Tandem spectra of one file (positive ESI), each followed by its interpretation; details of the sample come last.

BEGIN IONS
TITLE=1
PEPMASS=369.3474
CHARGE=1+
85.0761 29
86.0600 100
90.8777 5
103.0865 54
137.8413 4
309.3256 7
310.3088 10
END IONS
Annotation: Likely formula C22H44N2O2 ([M+H]+, ion C22H45N2O2+). Estimated probability 0.98. It comes off at 10.9 min.
Ranked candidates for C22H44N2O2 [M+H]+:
- CCCCCCCCCCCCCCCCCC(=O)NCCNC(C)=O (in silico): 17%
- none of these: 83%
Peaks:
- 85.0761 C4H9N2+
- 86.0600 C4H8NO+
- 103.0865 C4H11N2O+
- 309.3256 C20H41N2+
- 310.3088 C20H40NO+

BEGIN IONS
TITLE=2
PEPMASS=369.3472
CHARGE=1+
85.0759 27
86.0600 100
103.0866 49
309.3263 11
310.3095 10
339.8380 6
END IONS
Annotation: Likely formula C22H44N2O2 ([M+H]+, ion C22H45N2O2+). Estimated probability 0.98. It comes off at 2.9 min.
Ranked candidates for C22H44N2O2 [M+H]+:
- CCCCCCCCCCCCCCCCCC(=O)NCCNC(C)=O (in silico): 17%
- none of these: 83%
Peaks:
- 85.0759 C4H9N2+
- 86.0600 C4H8NO+
- 103.0866 C4H11N2O+
- 309.3263 C20H41N2+
- 310.3095 C20H40NO+

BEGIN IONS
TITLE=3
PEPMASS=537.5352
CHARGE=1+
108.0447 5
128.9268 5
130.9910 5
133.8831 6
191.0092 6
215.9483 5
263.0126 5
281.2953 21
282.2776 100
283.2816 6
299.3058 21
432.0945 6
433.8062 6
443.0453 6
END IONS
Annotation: Likely formula C34H68N2O2 ([M+H]+, ion C34H69N2O2+). Likely class: Fatty Acyls. Estimated probability 0.96. It comes off at 5.2 min.
Ranked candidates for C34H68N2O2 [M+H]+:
- N-[2-(hexadecanoylamino)ethyl]hexadecanamide, CCCCCCCCCCCCCCCC(=O)NCCNC(=O)CCCCCCCCCCCCCCC: 44%
- none of these: 56%
Peaks:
- 108.0447 C6H6NO+
- 281.2953 C18H37N2+
- 282.2776 C18H36NO+
- 299.3058 C18H39N2O+

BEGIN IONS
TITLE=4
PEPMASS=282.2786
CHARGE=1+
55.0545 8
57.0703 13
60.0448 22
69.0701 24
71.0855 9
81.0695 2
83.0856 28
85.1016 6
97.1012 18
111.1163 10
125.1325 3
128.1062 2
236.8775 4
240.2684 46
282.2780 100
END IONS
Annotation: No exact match. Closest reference: N-(10-hydroxy-10-methylundecyl)acetamide, CC(=O)NCCCCCCCCCC(C)(C)O ([M+H-H2O]+ 226.2165), shifted by +56.0626 (+C4H8). 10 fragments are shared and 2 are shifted. That gives C18H36NO+. The scaffold is a hypothesis. It comes off at 5.8 min.
Peaks:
- 55.0545 C4H7+
- 57.0703 C4H9+
- 60.0448 C2H6NO+
- 69.0701 C5H9+
- 71.0855 C5H11+
- 83.0856 C6H11+
- 85.1016 C6H13+
- 97.1012 C7H13+
- 111.1163 C8H15+
- 125.1325 C9H17+
- 128.1062 C7H14NO+
- 240.2684 C16H34N+
- 282.2780 precursor

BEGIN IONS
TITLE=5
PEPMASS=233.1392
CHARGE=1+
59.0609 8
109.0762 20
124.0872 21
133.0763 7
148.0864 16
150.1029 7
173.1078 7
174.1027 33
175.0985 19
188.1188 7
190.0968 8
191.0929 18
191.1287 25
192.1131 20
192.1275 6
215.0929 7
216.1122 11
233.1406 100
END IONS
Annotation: Ion formula probably C12H17N4O+. Estimated probability 0.80. It comes off at 5.8 min.
Peaks:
- 59.0609 C2H7N2+
- 109.0762 C6H9N2+
- 124.0872 C6H10N3+
- 133.0763 C8H9N2+
- 148.0864 C8H10N3+
- 150.1029 C8H12N3+
- 173.1078 C11H13N2+
- 174.1027 C10H12N3+
- 175.0985 C9H11N4+
- 188.1188 C11H14N3+
- 190.0968 C10H12N3O+
- 191.0929 C9H11N4O+
- 191.1287 C10H15N4+
- 192.1131 C10H14N3O+
- 216.1122 C12H14N3O+
- 233.1406 precursor

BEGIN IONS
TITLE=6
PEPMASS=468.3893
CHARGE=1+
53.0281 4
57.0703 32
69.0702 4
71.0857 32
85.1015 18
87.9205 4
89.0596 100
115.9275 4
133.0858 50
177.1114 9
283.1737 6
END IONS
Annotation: Likely formula C24H50O7 ([M+NH4]+, ion C24H54NO7+). Estimated probability 0.97. It comes off at 10.7 min.
Ranked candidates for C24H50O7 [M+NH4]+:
- Hexaethylene glycol monododecyl ether, CCCCCCCCCCCCOCCOCCOCCOCCOCCOCCO: 55%
- none of these: 45%
Peaks:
- 57.0703 C4H9+
- 71.0857 C5H11+
- 85.1015 C6H13+
- 283.1737 C12H27O7+

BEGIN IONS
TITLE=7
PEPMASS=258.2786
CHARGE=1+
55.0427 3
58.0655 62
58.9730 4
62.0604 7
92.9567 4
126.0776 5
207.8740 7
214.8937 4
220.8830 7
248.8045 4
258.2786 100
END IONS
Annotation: Composition C16H36NO+; not identified further. Estimated probability 0.96. It comes off at 13.9 min.
Peaks:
- 58.0655 C3H8N+
- 62.0604 C2H8NO+
- 258.2786 precursor

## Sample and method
Instrument: Q Exactive
Method: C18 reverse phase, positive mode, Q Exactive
Run type: blank
Data set: ONR Primary - Stool
